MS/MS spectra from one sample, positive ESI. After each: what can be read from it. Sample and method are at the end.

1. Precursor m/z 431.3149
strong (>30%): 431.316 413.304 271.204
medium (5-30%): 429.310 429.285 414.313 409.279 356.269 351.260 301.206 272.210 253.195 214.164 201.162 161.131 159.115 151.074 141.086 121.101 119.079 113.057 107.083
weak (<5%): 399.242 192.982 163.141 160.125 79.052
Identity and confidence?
Likely formula C27H42O4 ([M+H]+, ion C27H43O4+). Likely class: Steroids and steroid derivatives. Observed at 6.5 min.
Annotated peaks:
  121.101 C9H13+
  151.074 C9H11O2+
  161.131 C12H17+
  253.195 C19H25+
  271.204 C19H27O+
  356.269 C24H36O2+•
  413.304 C27H41O3+ (H2O lost)
  414.313 C27H42O3+•

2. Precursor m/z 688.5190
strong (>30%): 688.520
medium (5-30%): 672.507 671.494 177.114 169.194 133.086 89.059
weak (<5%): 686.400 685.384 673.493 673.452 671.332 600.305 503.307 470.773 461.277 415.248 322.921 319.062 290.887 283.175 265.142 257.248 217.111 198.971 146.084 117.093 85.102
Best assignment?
Composition C34H74NO12+; not identified further. Likely class: Organooxygen compounds. Observed at 6.5 min.
Annotated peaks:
  89.059 C4H9O2+
  133.086 C6H13O3+
  169.194 C12H25+
  177.114 C11H15NO+•
  198.971 C3H3O10+
  217.111 C13H15NO2+•
  257.248 C16H33O2+
  265.142 C15H21O4+
  283.175 C12H27O7+
  503.307 C22H47O12+
  671.494 C34H71O12+ (NH3 lost)
  688.520 precursor

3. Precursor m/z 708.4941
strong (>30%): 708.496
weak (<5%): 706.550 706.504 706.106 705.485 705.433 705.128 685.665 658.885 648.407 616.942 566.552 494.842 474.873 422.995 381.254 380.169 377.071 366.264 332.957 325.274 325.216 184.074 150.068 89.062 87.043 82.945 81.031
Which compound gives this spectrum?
Level 3: PC O-32:6 | C40H70NO7P | [M+H]+. Sum composition; the individual chains are not resolved. Observed at 6.8 min.
Annotated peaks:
  87.043 C4H7O2+
  184.074 C12H10NO+
  325.216 C22H29O2+
  325.274 C20H37O3+
  366.264 C21H36NO4+
  381.254 C22H38O3P+
  708.496 precursor

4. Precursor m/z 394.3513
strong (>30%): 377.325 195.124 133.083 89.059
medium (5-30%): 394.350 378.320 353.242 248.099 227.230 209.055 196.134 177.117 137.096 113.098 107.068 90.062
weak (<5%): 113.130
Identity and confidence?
Likely formula C21H44O5 ([M+NH4]+, ion C21H48NO5+). Likely class: Organooxygen compounds. Observed at 7.0 min.
Structure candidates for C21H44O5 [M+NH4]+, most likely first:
  2-[2-[2-(2-tridecoxyethoxy)ethoxy]ethoxy]ethanol, CCCCCCCCCCCCCOCCOCCOCCOCCO, p=0.25
  2-[2-[2-[2-(11-methyldodecoxy)ethoxy]ethoxy]ethoxy]ethanol, CC(C)CCCCCCCCCCOCCOCCOCCOCCO, p=0.03
  something else, p=0.72
Annotated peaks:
  137.096 C9H13O+
  377.325 C21H45O5+ (NH3 lost)
  378.320 C20H44NO5+ (CH4 lost)
  394.350 precursor

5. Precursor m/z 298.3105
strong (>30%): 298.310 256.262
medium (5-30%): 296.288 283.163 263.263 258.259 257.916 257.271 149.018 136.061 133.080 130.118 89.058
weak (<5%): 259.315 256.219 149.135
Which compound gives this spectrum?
Likely formula C19H39NO ([M+H]+, ion C19H40NO+). Observed at 7.9 min.
Structure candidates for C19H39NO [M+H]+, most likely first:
  Hexadecanoic acid propylamide, CCCCCCCCCCCCCCCC(=O)NCCC, p=0.26
  something else, p=0.74
Annotated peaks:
  256.262 C16H34NO+ (C3H6 lost)
  298.310 precursor

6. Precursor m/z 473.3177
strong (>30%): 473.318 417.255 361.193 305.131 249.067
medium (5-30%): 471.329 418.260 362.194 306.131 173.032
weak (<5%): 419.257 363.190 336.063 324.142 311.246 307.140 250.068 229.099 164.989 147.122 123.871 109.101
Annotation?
Likely formula C29H45O3P ([M+H]+, ion C29H46O3P+). Likely class: Benzene and substituted derivatives. Observed at 8.4 min.
Structure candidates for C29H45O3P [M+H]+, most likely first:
  CC(C)(C)c1ccc(OP(C)(=O)Oc2ccc(C(C)(C)C)cc2C(C)(C)C)c(C(C)(C)C)c1, p=0.25
  bis(2,4-ditert-butylphenyl) methyl phosphite, COP(Oc1ccc(C(C)(C)C)cc1C(C)(C)C)Oc1ccc(C(C)(C)C)cc1C(C)(C)C, p=0.14
  Cc1cc(C(C)(C)C)c(OP(O)Oc2ccc(C(C)(C)C)cc2C(C)(C)C)c(C(C)(C)C)c1, p=0.11
  something else, p=0.50
Annotated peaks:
  109.101 C8H13+
  249.067 C13H14O3P+
  305.131 C17H22O3P+
  361.193 C21H30O3P+
  417.255 C25H38O3P+ (C4H8 lost)
  473.318 precursor

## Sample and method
Organism: Homo sapiens
MS platform: maXis
Study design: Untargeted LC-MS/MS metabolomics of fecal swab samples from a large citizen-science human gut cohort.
Clinical group: unhealthy (not otherwise specified)
Material: feces
Extract: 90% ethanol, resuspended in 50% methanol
Title: AmericanGut3K dataset
Keywords: Fecal
MassIVE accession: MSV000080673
